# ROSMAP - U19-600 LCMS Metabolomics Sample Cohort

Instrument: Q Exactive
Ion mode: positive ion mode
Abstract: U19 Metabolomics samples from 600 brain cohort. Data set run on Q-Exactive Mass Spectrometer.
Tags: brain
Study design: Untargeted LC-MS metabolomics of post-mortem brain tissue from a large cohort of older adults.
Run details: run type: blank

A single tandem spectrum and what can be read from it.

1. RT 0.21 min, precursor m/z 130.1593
56.975:50 57.018:45 58.009:50 72.081:101[C4H10N+] 72.959:57 74.095:52 74.097:266[C4H12N+] 86.097:69[C5H12N+] 88.113:107[C5H14N+] 118.036:56 130.159:999[precursor]
Result: Composition C8H20N+; not identified further.
